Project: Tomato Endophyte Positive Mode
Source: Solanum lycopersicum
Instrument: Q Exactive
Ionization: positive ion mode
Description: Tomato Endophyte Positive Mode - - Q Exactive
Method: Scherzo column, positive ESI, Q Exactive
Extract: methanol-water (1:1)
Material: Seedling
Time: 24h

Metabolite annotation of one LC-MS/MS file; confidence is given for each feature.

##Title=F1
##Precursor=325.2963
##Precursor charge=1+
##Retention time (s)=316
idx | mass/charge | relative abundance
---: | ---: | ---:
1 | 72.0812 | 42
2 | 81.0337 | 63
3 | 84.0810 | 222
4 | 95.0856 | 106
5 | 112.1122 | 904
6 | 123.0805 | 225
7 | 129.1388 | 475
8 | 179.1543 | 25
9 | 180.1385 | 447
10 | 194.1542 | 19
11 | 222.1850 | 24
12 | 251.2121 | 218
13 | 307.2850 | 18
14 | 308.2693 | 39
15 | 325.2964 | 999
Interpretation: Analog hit: FA 8:2;O amide of spermine | [M+H-H2O]+ | delta +2.0157 | +H2. That gives C18H37N4O+. Likely change: two more hydrogens (a reduced form).
Assigned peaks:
  72.0812 = C4H10N+
  84.0810 = C5H10N+
  95.0856 = C7H11+
  112.1122 = C7H14N+
  123.0805 = C8H11O+
  129.1388 = C7H17N2+
  179.1543 = C11H19N2+
  180.1385 = C11H18NO+
  251.2121 = C15H27N2O+ (C3H10N2 lost)
  325.2964 = C18H37N4O+ (precursor)

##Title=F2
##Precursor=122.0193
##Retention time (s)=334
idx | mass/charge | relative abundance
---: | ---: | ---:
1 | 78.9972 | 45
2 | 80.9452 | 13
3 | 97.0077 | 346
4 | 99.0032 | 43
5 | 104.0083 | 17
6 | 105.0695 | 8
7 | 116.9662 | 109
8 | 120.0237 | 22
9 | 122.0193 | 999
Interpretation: Not annotated.

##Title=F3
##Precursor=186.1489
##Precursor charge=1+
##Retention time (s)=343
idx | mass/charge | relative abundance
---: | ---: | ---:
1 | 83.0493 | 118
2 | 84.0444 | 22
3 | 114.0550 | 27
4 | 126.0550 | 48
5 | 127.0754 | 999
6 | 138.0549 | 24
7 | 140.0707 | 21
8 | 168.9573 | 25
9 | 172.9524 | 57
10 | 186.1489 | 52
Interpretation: Ion C10H20NO2+, likely [M]+ of C10H20NO2; structure open. Confidence 0.95.
Assigned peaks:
  83.0493 = C5H7O+
  127.0754 = C7H11O2+ (C3H9N lost)
  186.1489 = C10H20NO2+ (precursor)

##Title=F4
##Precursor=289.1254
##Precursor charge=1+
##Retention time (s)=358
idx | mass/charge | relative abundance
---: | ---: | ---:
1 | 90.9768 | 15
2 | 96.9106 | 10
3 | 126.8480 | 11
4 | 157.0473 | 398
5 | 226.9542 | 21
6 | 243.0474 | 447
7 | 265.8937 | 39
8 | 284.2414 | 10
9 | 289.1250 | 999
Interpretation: Not annotated.

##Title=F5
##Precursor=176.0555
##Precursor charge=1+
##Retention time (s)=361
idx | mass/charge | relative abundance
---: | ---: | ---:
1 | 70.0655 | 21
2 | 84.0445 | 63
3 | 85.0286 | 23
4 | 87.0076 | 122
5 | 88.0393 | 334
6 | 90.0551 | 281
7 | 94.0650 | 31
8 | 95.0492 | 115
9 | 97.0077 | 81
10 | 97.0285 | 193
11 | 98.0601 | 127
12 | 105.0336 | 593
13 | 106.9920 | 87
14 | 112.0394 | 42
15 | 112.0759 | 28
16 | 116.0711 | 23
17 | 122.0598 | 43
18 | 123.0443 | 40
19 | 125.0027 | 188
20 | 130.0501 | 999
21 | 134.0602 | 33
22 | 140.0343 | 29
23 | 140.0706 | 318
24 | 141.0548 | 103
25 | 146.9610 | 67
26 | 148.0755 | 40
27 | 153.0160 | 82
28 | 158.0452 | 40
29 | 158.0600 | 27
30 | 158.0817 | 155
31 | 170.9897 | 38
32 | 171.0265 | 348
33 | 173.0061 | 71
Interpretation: Ion C6H10NO5+, likely [M+H]+ of C6H9NO5; structure open. Class: Carboxylic acids and derivatives. Confidence 0.93.
Assigned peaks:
  84.0445 = C4H6NO+ (C2H4O4 lost)
  87.0076 = C3H3O3+ (C3H7NO2 lost)
  88.0393 = C3H6NO2+ (C3H4O3 lost)
  90.0551 = C3H8NO2+ (C3H2O3 lost)
  97.0285 = C5H5O2+ (CH5NO3 lost)
  98.0601 = C5H8NO+ (CH2O4 lost)
  112.0394 = C5H6NO2+ (CH2O2 + H2O lost)
  130.0501 = C5H8NO3+ (CH2O2 lost)
Candidates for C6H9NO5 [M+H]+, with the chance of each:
  48% Alanine, N-(carboxyacetyl)-, CC(NC(=O)CC(=O)O)C(=O)O
  4% 3-hydroxy-2-(2-oxopropanoylamino)propanoic acid, CC(=O)C(=O)NC(CO)C(=O)O
  48% other

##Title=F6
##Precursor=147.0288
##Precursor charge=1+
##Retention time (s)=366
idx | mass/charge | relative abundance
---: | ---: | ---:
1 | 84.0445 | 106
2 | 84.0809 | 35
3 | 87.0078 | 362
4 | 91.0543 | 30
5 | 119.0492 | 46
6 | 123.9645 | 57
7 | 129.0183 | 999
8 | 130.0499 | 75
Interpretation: The ion is C5H7O5+. May be an in-source fragment. Confidence 1.00.
Assigned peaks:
  87.0078 = C3H3O3+ (C2H4O2 lost)
  129.0183 = C5H5O4+ (H2O lost)

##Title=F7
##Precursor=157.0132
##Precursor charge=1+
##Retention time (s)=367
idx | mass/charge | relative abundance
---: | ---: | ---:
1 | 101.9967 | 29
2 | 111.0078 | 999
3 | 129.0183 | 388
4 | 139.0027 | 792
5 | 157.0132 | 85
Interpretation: The ion is C6H5O5+. May be an in-source fragment. Confidence 1.00.
Assigned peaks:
  111.0078 = C5H3O3+ (CH2O2 lost)
  129.0183 = C5H5O4+ (CO lost)
  157.0132 = C6H5O5+ (precursor)

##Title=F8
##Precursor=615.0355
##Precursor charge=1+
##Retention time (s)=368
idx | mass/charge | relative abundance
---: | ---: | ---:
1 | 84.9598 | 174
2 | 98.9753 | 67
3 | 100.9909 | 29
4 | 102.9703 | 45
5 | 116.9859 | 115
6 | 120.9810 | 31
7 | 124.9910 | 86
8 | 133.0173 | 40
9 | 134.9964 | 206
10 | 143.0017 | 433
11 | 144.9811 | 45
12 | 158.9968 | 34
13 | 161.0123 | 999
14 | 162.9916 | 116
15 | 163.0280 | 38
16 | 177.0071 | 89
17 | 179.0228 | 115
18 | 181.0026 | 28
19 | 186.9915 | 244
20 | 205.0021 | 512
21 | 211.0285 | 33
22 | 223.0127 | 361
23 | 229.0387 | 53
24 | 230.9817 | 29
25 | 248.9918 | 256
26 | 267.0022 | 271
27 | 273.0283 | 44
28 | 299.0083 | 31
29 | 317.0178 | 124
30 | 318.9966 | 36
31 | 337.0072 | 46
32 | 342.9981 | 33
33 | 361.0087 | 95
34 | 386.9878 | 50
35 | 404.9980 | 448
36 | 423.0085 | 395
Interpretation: Unknown.

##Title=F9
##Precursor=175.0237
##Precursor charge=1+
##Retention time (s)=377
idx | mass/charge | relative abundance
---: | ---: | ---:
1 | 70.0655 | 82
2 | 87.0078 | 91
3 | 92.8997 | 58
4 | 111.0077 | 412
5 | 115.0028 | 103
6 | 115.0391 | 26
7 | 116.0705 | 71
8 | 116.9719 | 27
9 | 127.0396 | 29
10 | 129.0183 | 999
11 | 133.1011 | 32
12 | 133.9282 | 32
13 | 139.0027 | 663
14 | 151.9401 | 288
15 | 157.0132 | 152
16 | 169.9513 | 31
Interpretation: The ion is C6H7O6+. Confidence 1.00.
Assigned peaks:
  87.0078 = C3H3O3+ (C3H4O3 lost)
  111.0077 = C5H3O3+ (CH2O2 + H2O lost)
  115.0028 = C4H3O4+ (C2H4O2 lost)
  129.0183 = C5H5O4+ (CH2O2 lost)
  157.0132 = C6H5O5+ (H2O lost)

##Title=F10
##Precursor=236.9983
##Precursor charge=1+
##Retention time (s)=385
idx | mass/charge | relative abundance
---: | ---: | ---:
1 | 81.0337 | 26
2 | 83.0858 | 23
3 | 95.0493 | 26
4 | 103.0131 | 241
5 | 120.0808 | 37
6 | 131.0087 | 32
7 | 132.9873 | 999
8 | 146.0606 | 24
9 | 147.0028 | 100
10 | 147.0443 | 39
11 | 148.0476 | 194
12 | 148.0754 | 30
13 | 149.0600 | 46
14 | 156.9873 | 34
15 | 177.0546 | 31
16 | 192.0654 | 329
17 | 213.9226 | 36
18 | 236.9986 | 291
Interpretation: No confident match or formula.

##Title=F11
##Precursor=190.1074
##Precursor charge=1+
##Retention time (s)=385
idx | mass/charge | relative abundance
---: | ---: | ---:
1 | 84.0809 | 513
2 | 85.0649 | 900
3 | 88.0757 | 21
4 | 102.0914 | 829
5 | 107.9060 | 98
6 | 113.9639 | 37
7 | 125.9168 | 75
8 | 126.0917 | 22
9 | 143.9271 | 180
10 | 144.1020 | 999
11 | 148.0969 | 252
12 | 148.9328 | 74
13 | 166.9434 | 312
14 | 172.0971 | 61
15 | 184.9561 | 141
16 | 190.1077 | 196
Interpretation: The ion is C8H16NO4+. Confidence 1.00.
Assigned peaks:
  84.0809 = C5H10N+
  85.0649 = C5H9O+
  102.0914 = C5H12NO+ (C3H4O3 lost)
  144.1020 = C7H14NO2+ (CH2O2 lost)
  148.0969 = C6H14NO3+ (C2H2O lost)
  172.0971 = C8H14NO3+ (H2O lost)
  190.1077 = C8H16NO4+ (precursor)

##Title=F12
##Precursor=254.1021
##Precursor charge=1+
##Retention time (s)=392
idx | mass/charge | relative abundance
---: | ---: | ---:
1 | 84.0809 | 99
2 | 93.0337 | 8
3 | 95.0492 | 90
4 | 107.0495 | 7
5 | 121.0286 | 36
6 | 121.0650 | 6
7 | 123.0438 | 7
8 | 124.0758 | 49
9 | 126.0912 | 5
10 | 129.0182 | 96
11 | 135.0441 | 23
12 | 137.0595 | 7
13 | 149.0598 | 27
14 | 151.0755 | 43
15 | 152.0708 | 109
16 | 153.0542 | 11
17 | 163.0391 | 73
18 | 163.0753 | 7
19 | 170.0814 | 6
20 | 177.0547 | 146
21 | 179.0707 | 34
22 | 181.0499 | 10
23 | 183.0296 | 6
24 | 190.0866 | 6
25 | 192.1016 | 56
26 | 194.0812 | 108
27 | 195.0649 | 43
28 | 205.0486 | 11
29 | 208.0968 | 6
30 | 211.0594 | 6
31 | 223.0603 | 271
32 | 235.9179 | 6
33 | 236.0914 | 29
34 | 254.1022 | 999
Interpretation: Ion C12H16NO5+, likely [M+H]+ of C12H15NO5; structure open. Confidence 0.93.
Assigned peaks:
  84.0809 = C5H10N+
  95.0492 = C6H7O+
  121.0286 = C7H5O2+
  124.0758 = C7H10NO+
  129.0182 = C5H5O4+
  135.0441 = C8H7O2+
  149.0598 = C9H9O2+
  151.0755 = C9H11O2+
  152.0708 = C8H10NO2+
  163.0391 = C9H7O3+ (C3H9NO2 lost)
  177.0547 = C10H9O3+ (C2H7NO2 lost)
  179.0707 = C10H11O3+ (C2H5NO2 lost)
  192.1016 = C11H14NO2+ (CH2O3 lost)
  194.0812 = C10H12NO3+ (C2H4O2 lost)
  195.0649 = C10H11O4+ (C2H5NO lost)
  223.0603 = C11H11O5+ (CH5N lost)
  236.0914 = C12H14NO4+ (H2O lost)
  254.1022 = C12H16NO5+ (precursor)

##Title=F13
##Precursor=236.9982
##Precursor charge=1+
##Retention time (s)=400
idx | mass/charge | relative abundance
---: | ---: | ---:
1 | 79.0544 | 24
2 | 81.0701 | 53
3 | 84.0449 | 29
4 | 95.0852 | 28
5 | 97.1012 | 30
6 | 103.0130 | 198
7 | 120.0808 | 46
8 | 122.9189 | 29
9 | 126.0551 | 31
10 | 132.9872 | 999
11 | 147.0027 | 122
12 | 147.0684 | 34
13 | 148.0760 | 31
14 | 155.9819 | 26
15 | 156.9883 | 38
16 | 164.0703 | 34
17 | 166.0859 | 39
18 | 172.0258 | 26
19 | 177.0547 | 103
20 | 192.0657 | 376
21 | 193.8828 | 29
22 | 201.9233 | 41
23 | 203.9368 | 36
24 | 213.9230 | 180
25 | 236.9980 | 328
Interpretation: Unknown.

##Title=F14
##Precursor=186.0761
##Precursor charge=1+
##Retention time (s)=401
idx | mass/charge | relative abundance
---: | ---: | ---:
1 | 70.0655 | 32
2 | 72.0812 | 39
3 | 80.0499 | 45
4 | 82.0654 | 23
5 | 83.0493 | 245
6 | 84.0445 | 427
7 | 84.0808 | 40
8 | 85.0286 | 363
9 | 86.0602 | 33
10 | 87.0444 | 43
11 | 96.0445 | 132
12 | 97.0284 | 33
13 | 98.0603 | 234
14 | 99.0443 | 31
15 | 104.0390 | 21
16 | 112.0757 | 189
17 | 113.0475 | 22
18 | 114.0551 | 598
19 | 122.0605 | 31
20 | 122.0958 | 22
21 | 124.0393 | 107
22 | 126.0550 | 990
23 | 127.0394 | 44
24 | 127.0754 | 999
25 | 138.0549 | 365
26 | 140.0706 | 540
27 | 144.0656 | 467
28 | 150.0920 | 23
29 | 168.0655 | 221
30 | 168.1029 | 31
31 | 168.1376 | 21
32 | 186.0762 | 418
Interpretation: Ion C8H12NO4+, likely [M+H-2H2O]+ of C8H15NO6; structure open. Confidence 0.85.
Assigned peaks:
  80.0499 = C5H6N+
  83.0493 = C5H7O+
  84.0445 = C4H6NO+
  85.0286 = C4H5O2+
  87.0444 = C4H7O2+ (C4H5NO2 lost)
  96.0445 = C5H6NO+ (C3H6O3 lost)
  98.0603 = C5H8NO+ (C3H4O3 lost)
  112.0757 = C6H10NO+ (C2H2O3 lost)
  114.0551 = C5H8NO2+ (C3H4O2 lost)
  124.0393 = C6H6NO2+ (C2H6O2 lost)
  126.0550 = C6H8NO2+ (C2H4O2 lost)
  127.0394 = C6H7O3+ (C2H5NO lost)
  127.0754 = C7H11O2+ (CHNO2 lost)
  138.0549 = C7H8NO2+ (CH4O2 lost)
  140.0706 = C7H10NO2+ (CH2O2 lost)
  144.0656 = C6H10NO3+ (C2H2O lost)
  168.0655 = C8H10NO3+ (H2O lost)
  186.0762 = C8H12NO4+ (precursor)
Candidates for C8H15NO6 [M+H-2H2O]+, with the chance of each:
  11% N-acetylglucosamine, CC(=O)NC1C(O)OC(CO)C(O)C1O
  11% N-Acetyl-D-Mannosamine, CC(=O)NC(C=O)C(O)C(O)C(O)CO
  78% other

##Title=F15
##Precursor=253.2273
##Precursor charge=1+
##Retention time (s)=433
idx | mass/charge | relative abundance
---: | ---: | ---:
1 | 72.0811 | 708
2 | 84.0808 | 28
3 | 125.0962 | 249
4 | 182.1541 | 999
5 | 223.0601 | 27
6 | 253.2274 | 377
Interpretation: The ion is C15H29N2O+. Confidence 0.97.
Assigned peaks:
  72.0811 = C4H10N+
  125.0962 = C8H13O+
  182.1541 = C11H20NO+ (C4H9N lost)
  253.2274 = C15H29N2O+ (precursor)

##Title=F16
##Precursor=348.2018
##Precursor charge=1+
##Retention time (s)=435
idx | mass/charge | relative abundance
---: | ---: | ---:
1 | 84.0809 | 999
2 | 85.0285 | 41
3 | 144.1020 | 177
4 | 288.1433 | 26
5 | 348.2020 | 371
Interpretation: The ion is best explained as C16H30NO7+.
Assigned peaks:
  85.0285 = C4H5O2+
  348.2020 = C16H30NO7+ (precursor)

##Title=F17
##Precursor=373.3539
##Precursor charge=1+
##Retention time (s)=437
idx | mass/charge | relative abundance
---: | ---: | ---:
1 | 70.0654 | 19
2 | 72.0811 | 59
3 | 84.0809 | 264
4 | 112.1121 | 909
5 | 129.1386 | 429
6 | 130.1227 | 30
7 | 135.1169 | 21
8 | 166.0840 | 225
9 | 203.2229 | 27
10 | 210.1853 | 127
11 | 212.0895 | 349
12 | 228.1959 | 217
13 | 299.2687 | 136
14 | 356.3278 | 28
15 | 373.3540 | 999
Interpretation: Ion C20H45N4O2+, likely [M+H]+ of C20H44N4O2; structure open. Class: Fatty Acyls. Confidence 0.99.
Assigned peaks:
  72.0811 = C4H10N+
  84.0809 = C5H10N+
  112.1121 = C7H14N+
  129.1386 = C7H17N2+
  228.1959 = C13H26NO2+
  299.2687 = C17H35N2O2+ (C3H10N2 lost)
  373.3540 = C20H45N4O2+ (precursor)
Candidates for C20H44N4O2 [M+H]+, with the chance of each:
  9% CCCCCC(O)CCCC(=O)NCCCNCCCCNCCCN (in silico)
  6% CCCCCCC(O)CCC(=O)NCCCNCCCCNCCCN (in silico)
  85% other

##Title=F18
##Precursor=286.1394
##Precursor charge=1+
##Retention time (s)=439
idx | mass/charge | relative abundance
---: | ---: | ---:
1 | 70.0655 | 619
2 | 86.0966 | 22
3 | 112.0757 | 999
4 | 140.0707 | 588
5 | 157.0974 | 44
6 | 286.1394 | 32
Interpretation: Ion C12H20N3O5+, likely [M+H]+ of C12H19N3O5; structure open. Confidence 1.00.
Assigned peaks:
  70.0655 = C4H8N+
  112.0757 = C6H10NO+
  140.0707 = C7H10NO2+
  157.0974 = C7H13N2O2+
  286.1394 = C12H20N3O5+ (precursor)
Candidates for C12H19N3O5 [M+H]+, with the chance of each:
  15% CC(=O)N1CCCC1C(=O)NC(CCC(N)=O)C(=O)O (in silico)
  85% other
